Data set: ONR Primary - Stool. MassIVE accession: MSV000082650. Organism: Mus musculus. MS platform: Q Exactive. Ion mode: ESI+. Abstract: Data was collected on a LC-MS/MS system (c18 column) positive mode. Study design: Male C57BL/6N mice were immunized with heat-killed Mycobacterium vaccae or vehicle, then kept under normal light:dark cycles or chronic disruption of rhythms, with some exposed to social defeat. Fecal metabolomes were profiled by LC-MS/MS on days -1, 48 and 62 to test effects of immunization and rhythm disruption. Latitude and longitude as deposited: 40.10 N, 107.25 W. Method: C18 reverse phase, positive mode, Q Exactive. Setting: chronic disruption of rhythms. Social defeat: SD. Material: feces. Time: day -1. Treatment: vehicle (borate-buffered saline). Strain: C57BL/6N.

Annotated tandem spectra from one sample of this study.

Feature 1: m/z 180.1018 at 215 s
{(180.102 100) C10H14NO2+ (precursor),(138.091 16) C8H12NO+,(120.081 14) C8H10N+,(121.089 9) C8H11N+•,(162.091 6) C10H12NO+,(136.112 4) C9H14N+,(110.096 3) C7H12N+,(134.096 2) C9H12N+,(121.101 1) C9H13+,(56.965 1),(135.104 1),(156.970 1)}
Annotation: Composition C10H14NO2+; not identified further. Estimated probability 0.99.

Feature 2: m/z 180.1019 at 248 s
{(180.102 100) C10H14NO2+ (precursor),(138.092 18) C8H12NO+,(120.081 16) C8H10N+,(121.089 10) C8H11N+•,(56.965 9),(134.013 6),(162.091 5) C10H12NO+,(97.992 5),(116.002 5),(116.972 4),(136.112 3) C9H14N+,(134.096 3) C9H12N+,(156.970 3),(110.097 2) C7H12N+,(139.988 1),(152.108 1) C9H14NO+,(91.054 1) C7H7+,(138.958 1)}
Annotation: Composition C10H14NO2+; not identified further. Estimated probability 0.99.

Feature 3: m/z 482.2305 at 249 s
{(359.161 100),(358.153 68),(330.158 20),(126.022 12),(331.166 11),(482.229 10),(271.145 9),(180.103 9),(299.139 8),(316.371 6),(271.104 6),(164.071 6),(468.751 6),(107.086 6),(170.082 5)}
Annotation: Not annotated.

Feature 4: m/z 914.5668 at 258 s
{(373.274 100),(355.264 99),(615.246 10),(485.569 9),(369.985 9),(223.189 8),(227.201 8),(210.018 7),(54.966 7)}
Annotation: Unknown.

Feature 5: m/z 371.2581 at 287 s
{(371.259 100) C24H35O3+ (precursor),(353.248 77) C24H33O2+,(335.237 29) C24H31O+,(159.117 21) C12H15+,(175.112 14) C12H15O+,(95.086 14) C7H11+,(157.102 12) C12H13+,(145.101 12) C11H13+,(81.070 10) C6H9+,(147.117 10) C11H15+,(197.132 10) C15H17+,(107.086 9) C8H11+,(211.149 9) C16H19+,(133.101 9) C10H13+,(135.117 8) C10H15+,(105.070 8) C8H9+,(121.101 8) C9H13+,(93.070 7) C7H9+,(109.101 7) C8H13+,(173.133 7) C13H17+,(119.086 7) C9H11+,(161.133 7) C12H17+,(131.086 7) C10H11+,(354.251 7),(185.133 7) C14H17+,(123.080 7) C8H11O+,(183.117 6) C14H15+,(101.060 6) C5H9O2+}
Annotation: Composition C24H35O3+; not identified further. Class: Steroids and steroid derivatives. Estimated probability 1.00.

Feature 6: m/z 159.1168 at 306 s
{(159.117 100) C12H15+ (precursor),(131.086 17) C10H11+,(144.094 12) C11H12+•,(117.070 11) C9H9+,(117.959 9),(105.070 6) C8H9+,(119.086 4) C9H11+,(129.070 4) C10H9+,(157.101 2),(91.054 2) C7H7+,(76.933 2),(131.975 1),(130.078 1),(91.912 1),(135.971 1),(67.055 1) C5H7+,(57.034 1),(116.062 1),(143.085 1) C11H11+,(96.871 1),(53.920 1)}
Annotation: Composition C12H15+; not identified further. Estimated probability 1.00.

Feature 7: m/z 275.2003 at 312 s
{(275.201 100) C18H27O2+ (precursor),(133.101 25) C10H13+,(105.070 21) C8H9+,(119.086 20) C9H11+,(147.117 19) C11H15+,(257.190 15) C18H25O+,(93.070 14) C7H9+,(121.101 13) C9H13+,(81.070 12) C6H9+,(91.055 12) C7H7+,(161.133 11) C12H17+,(67.055 11) C5H7+,(95.085 11) C7H11+,(107.086 10) C8H11+,(159.117 9) C12H15+,(163.112 8) C11H15O+,(109.101 8) C8H13+,(145.101 8) C11H13+,(131.086 8) C10H11+,(239.180 7) C18H23+,(79.054 7) C6H7+,(135.080 6) C9H11O+,(135.117 4) C10H15+,(229.196 3),(173.133 3) C13H17+,(149.096 3) C10H13O+,(175.148 3) C13H19+,(215.180 3) C16H23+}
Annotation: Composition C18H27O2+; not identified further. Estimated probability 1.00.

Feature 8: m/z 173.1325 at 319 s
{(173.132 100) C13H17+ (precursor),(131.086 58) C10H11+,(145.101 15) C11H13+,(117.070 9) C9H9+,(91.054 6) C7H7+,(105.070 5) C8H9+,(149.941 5),(119.085 5) C9H11+,(109.101 4) C8H13+,(67.055 3) C5H7+}
Annotation: Composition C13H17+; not identified further. May be an in-source fragment. Estimated probability 0.99.

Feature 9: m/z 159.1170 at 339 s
{(159.117 100) C12H15+ (precursor),(131.086 21) C10H11+,(117.070 14) C9H9+,(117.959 13),(144.094 10) C11H12+•,(76.933 3),(91.054 3) C7H7+,(135.970 3),(131.974 2),(119.086 2) C9H11+,(105.070 2) C8H9+,(157.101 2),(146.947 2),(116.854 2)}
Annotation: Composition C12H15+; not identified further. May be an in-source fragment. Estimated probability 1.00.

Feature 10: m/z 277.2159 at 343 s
{(277.216 100) C18H29O2+ (precursor),(121.101 51) C9H13+,(135.117 35) C10H15+,(93.070 35) C7H9+,(81.070 29) C6H9+,(107.086 22) C8H11+,(95.086 22) C7H11+,(67.055 20) C5H7+,(149.132 17) C11H17+,(79.054 16) C6H7+,(259.206 14) C18H27O+,(109.101 11) C8H13+,(133.101 11) C10H13+,(147.117 11) C11H15+,(123.044 10) C7H7O2+,(119.086 10) C9H11+,(91.054 9) C7H7+,(69.070 7) C5H9+,(105.070 7) C8H9+,(55.055 7) C4H7+,(163.148 7) C12H19+,(161.133 7) C12H17+,(145.102 7) C11H13+,(241.196 7) C18H25+,(83.086 7) C6H11+,(159.117 6) C12H15+,(175.149 5) C13H19+,(177.128 5) C12H17O+}
Annotation: Composition C18H29O2+; not identified further. Estimated probability 1.00.

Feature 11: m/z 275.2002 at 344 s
{(275.201 100) C18H27O2+ (precursor),(147.117 33) C11H15+,(133.101 28) C10H13+,(95.086 26) C7H11+,(161.133 26) C12H17+,(119.086 21) C9H11+,(107.086 20) C8H11+,(135.117 19) C10H15+,(81.070 19) C6H9+,(121.101 18) C9H13+,(105.070 17) C8H9+,(109.101 17) C8H13+,(215.180 16) C16H23+,(93.070 15) C7H9+,(239.179 14) C18H23+,(257.190 14) C18H25O+,(145.101 11) C11H13+,(179.107 10) C11H15O2+,(175.148 10) C13H19+,(193.122 10) C12H17O2+,(159.117 9) C12H15+,(153.091 9) C9H13O2+,(167.107 7) C10H15O2+,(67.055 7) C5H7+,(101.060 7) C5H9O2+,(149.096 6) C10H13O+,(85.065 6) C5H9O+,(183.117 6)}
Annotation: Composition C18H27O2+; not identified further. Estimated probability 1.00.

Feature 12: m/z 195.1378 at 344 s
{(135.117 100) C10H15+,(81.070 47) C6H9+,(177.128 29) C12H17O+,(93.070 29) C7H9+,(107.086 23) C8H11+,(95.086 18) C7H11+,(195.138 15) C12H19O2+ (precursor),(149.133 14) C11H17+,(159.117 12) C12H15+,(133.101 10) C10H13+,(121.101 8) C9H13+,(79.054 6) C6H7+,(55.055 5) C4H7+,(135.081 4) C9H11O+}
Annotation: Composition C12H19O2+; not identified further. Estimated probability 1.00.

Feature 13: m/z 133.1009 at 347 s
{(133.101 100) C10H13+ (precursor),(105.070 64) C8H9+,(91.054 24) C7H7+,(74.024 19),(87.055 9),(131.085 3)}
Annotation: Composition C10H13+; not identified further. Estimated probability 1.00.

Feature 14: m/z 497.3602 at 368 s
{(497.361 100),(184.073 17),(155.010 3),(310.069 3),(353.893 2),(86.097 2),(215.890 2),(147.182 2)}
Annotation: No confident match or formula.

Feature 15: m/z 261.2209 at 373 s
{(261.221 100) C18H29O+ (precursor),(121.101 45) C9H13+,(243.211 29) C18H27+,(81.070 29) C6H9+,(135.117 28) C10H15+,(93.070 23) C7H9+,(95.085 22) C7H11+,(107.085 17) C8H11+,(161.133 16) C12H17+,(79.054 14) C6H7+,(149.133 13) C11H17+,(133.101 13) C10H13+,(145.101 13) C11H13+,(147.117 11) C11H15+,(119.085 11) C9H11+,(67.055 11) C5H7+,(173.133 7) C13H17+,(91.054 6) C7H7+,(131.086 6) C10H11+,(175.149 4) C13H19+,(109.101 4) C8H13+,(198.821 4),(187.149 4) C14H19+,(105.070 4) C8H9+,(69.070 4) C5H9+,(91.912 3),(159.117 3) C12H15+,(237.216 3)}
Annotation: Composition C18H29O+; not identified further. Estimated probability 1.00.

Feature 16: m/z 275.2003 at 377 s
{(275.201 100) C18H27O2+ (precursor),(133.101 25) C10H13+,(105.070 20) C8H9+,(147.117 19) C11H15+,(95.085 10) C7H11+,(119.085 9) C9H11+,(69.070 9) C5H9+,(91.054 9) C7H7+,(107.086 7) C8H11+,(145.101 6) C11H13+,(159.117 6) C12H15+,(257.192 5),(81.070 5) C6H9+,(67.055 4) C5H7+,(79.055 4) C6H7+,(86.935 4),(57.006 4)}
Annotation: Composition C18H27O2+; not identified further. Estimated probability 1.00.

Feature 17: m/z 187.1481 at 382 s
{(187.148 100) C14H19+ (precursor),(145.101 57) C11H13+,(131.086 26) C10H11+,(159.117 17) C12H15+,(117.070 10) C9H9+,(88.022 7),(105.070 7) C8H9+,(119.086 4) C9H11+,(143.086 4) C11H11+,(81.070 3) C6H9+,(93.070 3) C7H9+,(157.102 2) C12H13+}
Annotation: Composition C14H19+; not identified further. Estimated probability 1.00.

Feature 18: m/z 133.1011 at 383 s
{(133.101 100) C10H13+ (precursor),(105.070 53) C8H9+,(91.054 22) C7H7+,(131.086 9),(92.900 4),(89.002 3),(91.911 3)}
Annotation: Composition C10H13+; not identified further. Estimated probability 1.00.

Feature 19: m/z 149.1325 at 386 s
{(149.133 100) C11H17+ (precursor),(93.070 68) C7H9+,(107.086 49) C8H11+,(81.070 37) C6H9+,(121.101 29) C9H13+,(79.054 21) C6H7+,(67.055 18) C5H7+,(69.070 10) C5H9+,(91.054 6) C7H7+,(95.086 6) C7H11+,(55.055 4) C4H7+,(105.070 3) C8H9+,(83.086 3) C6H11+,(94.073 3)}
Annotation: Composition C11H17+; not identified further. Estimated probability 1.00.

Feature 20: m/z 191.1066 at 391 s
{(191.107 100) C12H15O2+ (precursor),(135.080 28) C9H11O+,(163.112 15) C11H15O+,(173.096 14) C12H13O+,(176.083 9) C11H12O2+•,(145.101 7) C11H13+,(135.117 4) C10H15+,(107.086 2) C8H11+,(151.075 2) C9H11O2+,(121.101 2) C9H13+,(121.065 2) C8H9O+,(158.073 2),(95.086 2) C7H11+,(111.044 1) C6H7O2+}
Annotation: Composition C12H15O2+; not identified further. Estimated probability 1.00.
